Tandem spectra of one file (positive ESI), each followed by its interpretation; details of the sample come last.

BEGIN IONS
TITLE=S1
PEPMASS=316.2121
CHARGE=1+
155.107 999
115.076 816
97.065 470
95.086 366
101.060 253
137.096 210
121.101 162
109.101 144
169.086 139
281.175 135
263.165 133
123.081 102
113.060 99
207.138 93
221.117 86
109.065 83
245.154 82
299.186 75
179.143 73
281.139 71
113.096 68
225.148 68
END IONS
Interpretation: Ion formula C16H30NO5+; adduct and structure open. (p = 1.00). RT 6.6 min.
Peak assignments: 299.186 C16H27O5+; 281.175 C16H25O4+; 263.165 C16H23O3+; 245.154 C16H21O2+; 225.148 C13H21O3+; 221.117 C13H17O3+; 207.138 C13H19O2+; 179.143 C12H19O+; 169.086 C9H13O3+; 155.107 C9H15O2+; 115.076 C6H11O2+; 113.096 C7H13O+; 113.060 C6H9O2+; 109.101 C8H13+; 109.065 C7H9O+; 101.060 C5H9O2+; 97.065 C6H9O+; 95.086 C7H11+

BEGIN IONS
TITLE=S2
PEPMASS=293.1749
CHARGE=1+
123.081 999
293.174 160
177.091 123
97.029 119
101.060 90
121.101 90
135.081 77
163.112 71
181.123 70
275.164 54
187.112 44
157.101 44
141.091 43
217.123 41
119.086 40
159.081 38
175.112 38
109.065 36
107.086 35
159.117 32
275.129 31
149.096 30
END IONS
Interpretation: Best ion formula, uncertain: C17H25O4+. (p = 0.88). RT 6.6 min.
Peak assignments: 293.174 precursor; 275.164 C17H23O3+; 217.123 C14H17O2+; 187.112 C13H15O+; 181.123 C11H17O2+; 177.091 C11H13O2+; 163.112 C11H15O+; 157.101 C12H13+; 141.091 C8H13O2+; 135.081 C9H11O+; 101.060 C5H9O2+; 97.029 C5H5O2+

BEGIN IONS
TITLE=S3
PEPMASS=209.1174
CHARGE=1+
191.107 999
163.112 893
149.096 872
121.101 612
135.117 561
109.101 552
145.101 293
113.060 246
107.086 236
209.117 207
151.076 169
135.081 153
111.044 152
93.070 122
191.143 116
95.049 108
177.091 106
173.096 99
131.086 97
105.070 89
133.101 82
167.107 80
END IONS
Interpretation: Level 3: related to the [M+H-H2O]+ ion of 5-(6-Methyl-6-hydroxyheptyl)furan-2(5H)-one, CC(C)(O)CCCCCC1C=CC(=O)O1, with +O -H2 (+13.9793 Da). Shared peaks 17, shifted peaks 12. That gives C12H17O3+. Treat the relationship as a lead only. RT 6.6 min.
Peak assignments: 209.117 precursor; 191.107 C12H15O2+; 173.096 C12H13O+; 163.112 C11H15O+; 149.096 C10H13O+; 135.117 C10H15+; 135.081 C9H11O+; 131.086 C10H11+; 113.060 C6H9O2+; 111.044 C6H7O2+; 109.101 C8H13+; 107.086 C8H11+; 105.070 C8H9+; 95.049 C6H7O+; 93.070 C7H9+

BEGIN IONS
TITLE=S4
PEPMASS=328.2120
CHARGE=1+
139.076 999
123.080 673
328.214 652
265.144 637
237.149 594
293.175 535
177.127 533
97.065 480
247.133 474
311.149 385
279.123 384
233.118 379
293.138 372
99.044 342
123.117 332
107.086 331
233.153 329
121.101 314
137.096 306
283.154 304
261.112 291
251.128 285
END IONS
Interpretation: Likely formula C17H26O5 ([M+NH4]+, ion C17H30NO5+). (p = 1.00). RT 6.6 min.
Peak assignments: 328.214 precursor; 293.175 C17H25O4+; 283.154 C15H23O5+; 265.144 C15H21O4+; 251.128 C14H19O4+; 247.133 C15H19O3+; 237.149 C14H21O3+; 233.153 C15H21O2+; 233.118 C14H17O3+; 177.127 C12H17O+; 139.076 C8H11O2+; 123.117 C9H15+; 107.086 C8H11+; 99.044 C5H7O2+; 97.065 C6H9O+
Ranked candidates for C17H26O5 [M+NH4]+: Botrydial, CC(=O)OC1CC(C)C(C=O)C2(O)C1C(C)(C)CC2(C)C=O: 0.16; CCC1=C(C)CCC2(O1)OC(C(C)C(=O)OC)C(C)CC2=O: 0.06; other: 0.78

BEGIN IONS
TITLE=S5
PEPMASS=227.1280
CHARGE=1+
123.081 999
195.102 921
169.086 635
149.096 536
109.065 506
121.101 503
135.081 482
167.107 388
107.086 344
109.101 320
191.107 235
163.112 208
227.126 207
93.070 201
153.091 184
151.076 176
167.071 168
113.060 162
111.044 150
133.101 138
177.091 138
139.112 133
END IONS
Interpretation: Likely formula C12H18O4 ([M+H]+, ion C12H19O4+). (p = 0.87). RT 6.7 min.
Peak assignments: 227.126 precursor; 195.102 C11H15O3+; 191.107 C12H15O2+; 177.091 C11H13O2+; 169.086 C9H13O3+; 167.107 C10H15O2+; 167.071 C9H11O3+; 163.112 C11H15O+; 153.091 C9H13O2+; 151.076 C9H11O2+; 149.096 C10H13O+; 139.112 C9H15O+; 135.081 C9H11O+; 113.060 C6H9O2+; 111.044 C6H7O2+; 109.101 C8H13+; 109.065 C7H9O+; 107.086 C8H11+; 93.070 C7H9+

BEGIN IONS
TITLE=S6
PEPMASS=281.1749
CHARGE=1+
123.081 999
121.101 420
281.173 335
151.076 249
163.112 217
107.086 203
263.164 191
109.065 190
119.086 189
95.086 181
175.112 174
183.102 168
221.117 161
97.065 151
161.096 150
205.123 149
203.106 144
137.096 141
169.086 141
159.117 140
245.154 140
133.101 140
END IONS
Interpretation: Ion formula C16H25O4+; adduct and structure open. (p = 1.00). RT 6.7 min.
Peak assignments: 281.173 precursor; 263.164 C16H23O3+; 245.154 C16H21O2+; 221.117 C13H17O3+; 205.123 C13H17O2+; 203.106 C13H15O2+; 183.102 C10H15O3+; 175.112 C12H15O+; 169.086 C9H13O3+; 163.112 C11H15O+; 161.096 C11H13O+; 159.117 C12H15+; 151.076 C9H11O2+; 119.086 C9H11+; 109.065 C7H9O+; 107.086 C8H11+; 97.065 C6H9O+; 95.086 C7H11+

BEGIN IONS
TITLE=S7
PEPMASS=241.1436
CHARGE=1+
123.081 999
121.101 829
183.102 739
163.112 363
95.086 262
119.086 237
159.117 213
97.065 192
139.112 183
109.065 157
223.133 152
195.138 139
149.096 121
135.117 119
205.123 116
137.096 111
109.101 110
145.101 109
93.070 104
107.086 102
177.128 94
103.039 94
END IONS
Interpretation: Ion formula C13H21O4+; adduct and structure open. (p = 1.00). RT 6.7 min.
Peak assignments: 223.133 C13H19O3+; 205.123 C13H17O2+; 195.138 C12H19O2+; 183.102 C10H15O3+; 177.128 C12H17O+; 163.112 C11H15O+; 159.117 C12H15+; 149.096 C10H13O+; 145.101 C11H13+; 139.112 C9H15O+; 135.117 C10H15+; 119.086 C9H11+; 109.101 C8H13+; 109.065 C7H9O+; 107.086 C8H11+; 103.039 C4H7O3+; 97.065 C6H9O+; 95.086 C7H11+; 93.070 C7H9+

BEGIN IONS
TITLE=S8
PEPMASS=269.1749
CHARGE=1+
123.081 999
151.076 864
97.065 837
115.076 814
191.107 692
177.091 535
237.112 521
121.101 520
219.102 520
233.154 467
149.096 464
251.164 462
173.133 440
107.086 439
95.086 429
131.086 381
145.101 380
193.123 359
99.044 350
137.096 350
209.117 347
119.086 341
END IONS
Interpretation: Ion formula C15H25O4+; adduct and structure open. (p = 0.99). RT 6.7 min.
Peak assignments: 251.164 C15H23O3+; 233.154 C15H21O2+; 209.117 C12H17O3+; 193.123 C12H17O2+; 191.107 C12H15O2+; 173.133 C13H17+; 151.076 C9H11O2+; 149.096 C10H13O+; 145.101 C11H13+; 131.086 C10H11+; 119.086 C9H11+; 115.076 C6H11O2+; 107.086 C8H11+; 99.044 C5H7O2+; 97.065 C6H9O+; 95.086 C7H11+

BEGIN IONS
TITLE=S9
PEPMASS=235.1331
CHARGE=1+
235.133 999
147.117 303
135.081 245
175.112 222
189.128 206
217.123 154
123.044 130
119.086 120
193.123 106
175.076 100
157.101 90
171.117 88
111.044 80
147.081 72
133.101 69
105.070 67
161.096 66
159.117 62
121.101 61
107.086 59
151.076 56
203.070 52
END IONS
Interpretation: Ion formula C14H19O3+; adduct and structure open. (p = 0.99). RT 6.7 min.
Peak assignments: 235.133 precursor; 217.123 C14H17O2+; 193.123 C12H17O2+; 189.128 C13H17O+; 175.112 C12H15O+; 175.076 C11H11O2+; 171.117 C13H15+; 161.096 C11H13O+; 159.117 C12H15+; 157.101 C12H13+; 151.076 C9H11O2+; 147.117 C11H15+; 147.081 C10H11O+; 135.081 C9H11O+; 123.044 C7H7O2+; 119.086 C9H11+; 111.044 C6H7O2+; 107.086 C8H11+; 105.070 C8H9+

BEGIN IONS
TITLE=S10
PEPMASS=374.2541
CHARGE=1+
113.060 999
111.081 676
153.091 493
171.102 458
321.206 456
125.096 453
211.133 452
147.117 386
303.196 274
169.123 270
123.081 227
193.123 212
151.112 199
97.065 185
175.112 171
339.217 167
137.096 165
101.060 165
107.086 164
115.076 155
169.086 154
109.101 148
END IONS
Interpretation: Likely formula C19H32O6 ([M+NH4]+, ion C19H36NO6+). (p = 0.98). RT 6.7 min.
Peak assignments: 339.217 C19H31O5+; 321.206 C19H29O4+; 303.196 C19H27O3+; 211.133 C12H19O3+; 193.123 C12H17O2+; 175.112 C12H15O+; 171.102 C9H15O3+; 169.123 C10H17O2+; 169.086 C9H13O3+; 153.091 C9H13O2+; 151.112 C10H15O+; 147.117 C11H15+; 125.096 C8H13O+; 115.076 C6H11O2+; 113.060 C6H9O2+; 111.081 C7H11O+; 109.101 C8H13+; 107.086 C8H11+; 101.060 C5H9O2+; 97.065 C6H9O+

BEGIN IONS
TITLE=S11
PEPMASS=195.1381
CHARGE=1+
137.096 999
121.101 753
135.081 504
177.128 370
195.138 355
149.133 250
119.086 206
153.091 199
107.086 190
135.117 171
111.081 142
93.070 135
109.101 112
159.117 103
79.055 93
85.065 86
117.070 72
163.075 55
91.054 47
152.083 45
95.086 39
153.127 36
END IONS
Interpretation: Ion formula C12H19O2+; adduct and structure open. (p = 1.00). RT 6.7 min.
Peak assignments: 195.138 precursor; 177.128 C12H17O+; 159.117 C12H15+; 153.091 C9H13O2+; 149.133 C11H17+; 135.117 C10H15+; 135.081 C9H11O+; 119.086 C9H11+; 117.070 C9H9+; 111.081 C7H11O+; 109.101 C8H13+; 107.086 C8H11+; 93.070 C7H9+; 91.054 C7H7+; 85.065 C5H9O+; 79.055 C6H7+

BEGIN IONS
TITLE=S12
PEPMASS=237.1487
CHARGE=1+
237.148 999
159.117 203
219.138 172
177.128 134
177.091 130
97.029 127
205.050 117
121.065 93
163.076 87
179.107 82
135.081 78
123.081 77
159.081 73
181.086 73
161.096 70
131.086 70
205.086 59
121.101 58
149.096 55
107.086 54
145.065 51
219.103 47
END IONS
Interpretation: Ion formula C14H21O3+; adduct and structure open. (p = 1.00). RT 6.7 min.
Peak assignments: 237.148 precursor; 219.138 C14H19O2+; 181.086 C10H13O3+; 179.107 C11H15O2+; 177.128 C12H17O+; 177.091 C11H13O2+; 163.076 C10H11O2+; 161.096 C11H13O+; 159.117 C12H15+; 159.081 C11H11O+; 149.096 C10H13O+; 135.081 C9H11O+; 131.086 C10H11+; 121.065 C8H9O+; 107.086 C8H11+; 97.029 C5H5O2+

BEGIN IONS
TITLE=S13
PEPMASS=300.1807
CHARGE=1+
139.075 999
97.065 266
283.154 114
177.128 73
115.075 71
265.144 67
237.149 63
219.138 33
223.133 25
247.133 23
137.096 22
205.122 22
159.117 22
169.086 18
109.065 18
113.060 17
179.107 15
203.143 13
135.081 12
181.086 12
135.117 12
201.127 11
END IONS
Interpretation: Likely formula C15H22O5 ([M+NH4]+, ion C15H26NO5+). (p = 0.97). RT 6.7 min.
Peak assignments: 283.154 C15H23O5+; 265.144 C15H21O4+; 237.149 C14H21O3+; 177.128 C12H17O+; 139.075 C8H11O2+; 115.075 C6H11O2+; 97.065 C6H9O+

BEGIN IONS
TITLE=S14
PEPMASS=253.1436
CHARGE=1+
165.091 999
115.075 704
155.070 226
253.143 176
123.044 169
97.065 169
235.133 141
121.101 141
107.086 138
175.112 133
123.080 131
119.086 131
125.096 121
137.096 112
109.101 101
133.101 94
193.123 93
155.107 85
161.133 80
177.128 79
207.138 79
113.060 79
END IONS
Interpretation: Ion formula C14H21O4+; adduct and structure open. (p = 0.98). RT 6.7 min.
Peak assignments: 253.143 precursor; 235.133 C14H19O3+; 207.138 C13H19O2+; 193.123 C12H17O2+; 177.128 C12H17O+; 175.112 C12H15O+; 165.091 C10H13O2+; 161.133 C12H17+; 155.107 C9H15O2+; 155.070 C8H11O3+; 125.096 C8H13O+; 123.044 C7H7O2+; 119.086 C9H11+; 115.075 C6H11O2+; 113.060 C6H9O2+; 109.101 C8H13+; 107.086 C8H11+; 97.065 C6H9O+

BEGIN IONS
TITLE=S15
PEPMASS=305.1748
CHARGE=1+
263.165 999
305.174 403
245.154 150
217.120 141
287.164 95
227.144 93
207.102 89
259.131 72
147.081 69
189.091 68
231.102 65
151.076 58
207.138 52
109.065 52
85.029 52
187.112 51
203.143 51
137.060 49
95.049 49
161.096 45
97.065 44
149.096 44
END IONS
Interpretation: Ion formula C18H25O4+; adduct and structure open. (p = 1.00). RT 6.7 min.
Peak assignments: 305.174 precursor; 287.164 C18H23O3+; 263.165 C16H23O3+; 245.154 C16H21O2+; 231.102 C14H15O3+; 227.144 C16H19O+; 207.138 C13H19O2+; 207.102 C12H15O3+; 203.143 C14H19O+; 189.091 C12H13O2+; 187.112 C13H15O+; 161.096 C11H13O+; 151.076 C9H11O2+; 149.096 C10H13O+; 147.081 C10H11O+; 137.060 C8H9O2+; 109.065 C7H9O+; 97.065 C6H9O+; 95.049 C6H7O+; 85.029 C4H5O2+

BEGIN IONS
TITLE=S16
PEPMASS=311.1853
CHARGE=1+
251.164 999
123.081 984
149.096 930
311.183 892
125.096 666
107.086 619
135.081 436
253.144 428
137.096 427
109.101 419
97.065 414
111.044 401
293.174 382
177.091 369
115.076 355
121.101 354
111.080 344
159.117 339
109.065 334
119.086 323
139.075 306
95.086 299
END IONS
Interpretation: Unassigned. RT 6.7 min.

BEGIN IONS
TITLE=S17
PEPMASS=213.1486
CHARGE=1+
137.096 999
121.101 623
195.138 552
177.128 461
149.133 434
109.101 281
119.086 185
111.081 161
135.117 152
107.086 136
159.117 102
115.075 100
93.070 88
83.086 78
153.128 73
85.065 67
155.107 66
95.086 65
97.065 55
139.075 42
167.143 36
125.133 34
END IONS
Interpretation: Likely formula C12H20O3 ([M+H]+, ion C12H21O3+). (p = 0.94). RT 6.7 min.
Peak assignments: 195.138 C12H19O2+; 177.128 C12H17O+; 159.117 C12H15+; 155.107 C9H15O2+; 153.128 C10H17O+; 149.133 C11H17+; 139.075 C8H11O2+; 135.117 C10H15+; 119.086 C9H11+; 115.075 C6H11O2+; 111.081 C7H11O+; 109.101 C8H13+; 107.086 C8H11+; 97.065 C6H9O+; 95.086 C7H11+; 93.070 C7H9+; 85.065 C5H9O+; 83.086 C6H11+

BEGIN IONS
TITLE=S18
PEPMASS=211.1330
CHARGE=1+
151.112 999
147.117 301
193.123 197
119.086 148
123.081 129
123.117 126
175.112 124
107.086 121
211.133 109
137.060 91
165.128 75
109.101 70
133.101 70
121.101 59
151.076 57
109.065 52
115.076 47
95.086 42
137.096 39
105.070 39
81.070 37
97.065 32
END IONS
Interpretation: Ion formula C12H19O3+; adduct and structure open. (p = 1.00). RT 6.8 min.
Peak assignments: 211.133 precursor; 193.123 C12H17O2+; 175.112 C12H15O+; 165.128 C11H17O+; 151.112 C10H15O+; 151.076 C9H11O2+; 147.117 C11H15+; 137.060 C8H9O2+; 123.117 C9H15+; 119.086 C9H11+; 115.076 C6H11O2+; 109.101 C8H13+; 109.065 C7H9O+; 107.086 C8H11+; 95.086 C7H11+

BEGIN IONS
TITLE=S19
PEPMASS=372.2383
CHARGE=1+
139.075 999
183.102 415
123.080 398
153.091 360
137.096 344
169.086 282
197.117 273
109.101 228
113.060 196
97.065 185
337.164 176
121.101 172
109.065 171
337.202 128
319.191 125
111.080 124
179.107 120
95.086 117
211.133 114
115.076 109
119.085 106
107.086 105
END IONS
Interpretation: Likely formula C19H30O6 ([M+NH4]+, ion C19H34NO6+). (p = 0.99). RT 6.8 min.
Peak assignments: 337.202 C19H29O5+; 319.191 C19H27O4+; 211.133 C12H19O3+; 197.117 C11H17O3+; 183.102 C10H15O3+; 179.107 C11H15O2+; 169.086 C9H13O3+; 153.091 C9H13O2+; 139.075 C8H11O2+; 119.085 C9H11+; 115.076 C6H11O2+; 113.060 C6H9O2+; 111.080 C7H11O+; 109.101 C8H13+; 109.065 C7H9O+; 107.086 C8H11+; 97.065 C6H9O+; 95.086 C7H11+

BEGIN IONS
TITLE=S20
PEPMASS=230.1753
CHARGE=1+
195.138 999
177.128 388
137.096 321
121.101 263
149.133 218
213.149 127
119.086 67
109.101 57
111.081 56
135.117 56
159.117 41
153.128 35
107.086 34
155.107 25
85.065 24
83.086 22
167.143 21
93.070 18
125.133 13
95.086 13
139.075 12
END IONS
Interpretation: Likely formula C12H20O3 ([M+NH4]+, ion C12H24NO3+). Likely class: Lactones. (p = 0.97). RT 6.8 min.
Peak assignments: 213.149 C12H21O3+; 195.138 C12H19O2+; 177.128 C12H17O+; 159.117 C12H15+; 149.133 C11H17+; 135.117 C10H15+; 119.086 C9H11+; 111.081 C7H11O+; 109.101 C8H13+

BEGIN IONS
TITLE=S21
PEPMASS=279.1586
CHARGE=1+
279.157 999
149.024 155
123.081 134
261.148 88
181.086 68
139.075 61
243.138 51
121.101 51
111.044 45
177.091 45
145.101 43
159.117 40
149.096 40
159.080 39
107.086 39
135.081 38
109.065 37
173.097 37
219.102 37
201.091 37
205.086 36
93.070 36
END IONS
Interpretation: Unknown. RT 6.8 min.

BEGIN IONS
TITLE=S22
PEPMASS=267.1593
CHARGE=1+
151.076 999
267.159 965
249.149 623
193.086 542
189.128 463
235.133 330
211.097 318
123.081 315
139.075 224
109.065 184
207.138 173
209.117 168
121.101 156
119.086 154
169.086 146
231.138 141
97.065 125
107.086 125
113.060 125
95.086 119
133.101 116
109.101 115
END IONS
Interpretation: Ion formula C15H23O4+; adduct and structure open. (p = 1.00). RT 6.8 min.
Peak assignments: 267.159 precursor; 249.149 C15H21O3+; 235.133 C14H19O3+; 231.138 C15H19O2+; 211.097 C11H15O4+; 209.117 C12H17O3+; 207.138 C13H19O2+; 193.086 C11H13O3+; 189.128 C13H17O+; 169.086 C9H13O3+; 151.076 C9H11O2+; 139.075 C8H11O2+; 119.086 C9H11+; 113.060 C6H9O2+; 109.101 C8H13+; 109.065 C7H9O+; 107.086 C8H11+; 97.065 C6H9O+; 95.086 C7H11+

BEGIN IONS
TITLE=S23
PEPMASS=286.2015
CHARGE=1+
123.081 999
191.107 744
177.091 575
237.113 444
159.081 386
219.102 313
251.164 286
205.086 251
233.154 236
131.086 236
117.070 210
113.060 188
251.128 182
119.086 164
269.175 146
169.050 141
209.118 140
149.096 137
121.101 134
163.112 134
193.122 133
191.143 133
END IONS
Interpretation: Likely formula C15H24O4 ([M+NH4]+, ion C15H28NO4+). (p = 0.98). RT 6.8 min.
Peak assignments: 269.175 C15H25O4+; 251.164 C15H23O3+; 233.154 C15H21O2+; 209.118 C12H17O3+; 193.122 C12H17O2+; 191.143 C13H19O+; 191.107 C12H15O2+; 149.096 C10H13O+; 131.086 C10H11+; 119.086 C9H11+; 117.070 C9H9+; 113.060 C6H9O2+

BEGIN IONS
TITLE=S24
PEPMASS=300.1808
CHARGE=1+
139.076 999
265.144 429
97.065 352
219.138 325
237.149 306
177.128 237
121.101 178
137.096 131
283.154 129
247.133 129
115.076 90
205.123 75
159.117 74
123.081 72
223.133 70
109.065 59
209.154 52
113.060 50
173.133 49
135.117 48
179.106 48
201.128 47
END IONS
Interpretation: Likely formula C15H22O5 ([M+NH4]+, ion C15H26NO5+). (p = 0.98). RT 6.8 min.
Peak assignments: 283.154 C15H23O5+; 265.144 C15H21O4+; 247.133 C15H19O3+; 237.149 C14H21O3+; 223.133 C13H19O3+; 219.138 C14H19O2+; 209.154 C13H21O2+; 205.123 C13H17O2+; 201.128 C14H17O+; 179.106 C11H15O2+; 177.128 C12H17O+; 173.133 C13H17+; 159.117 C12H15+; 139.076 C8H11O2+; 135.117 C10H15+; 115.076 C6H11O2+; 113.060 C6H9O2+; 109.065 C7H9O+; 97.065 C6H9O+

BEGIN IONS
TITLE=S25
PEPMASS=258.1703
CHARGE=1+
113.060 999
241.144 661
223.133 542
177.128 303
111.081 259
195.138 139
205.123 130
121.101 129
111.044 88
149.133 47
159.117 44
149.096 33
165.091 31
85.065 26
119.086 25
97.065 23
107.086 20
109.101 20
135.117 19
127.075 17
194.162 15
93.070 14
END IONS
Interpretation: Ion formula C13H24NO4+; adduct and structure open. (p = 1.00). RT 6.8 min.
Peak assignments: 241.144 C13H21O4+; 223.133 C13H19O3+; 205.123 C13H17O2+; 195.138 C12H19O2+; 177.128 C12H17O+; 159.117 C12H15+; 149.133 C11H17+; 113.060 C6H9O2+; 111.081 C7H11O+; 111.044 C6H7O2+

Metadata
Organism: Pseudo-nitzschia cuspidata
Mass spectrometer: Q Exactive
Method: Q Exactive
Treatment: jasmonic acid
Data set: 220420 PcuspJA EnvMetabOrbi
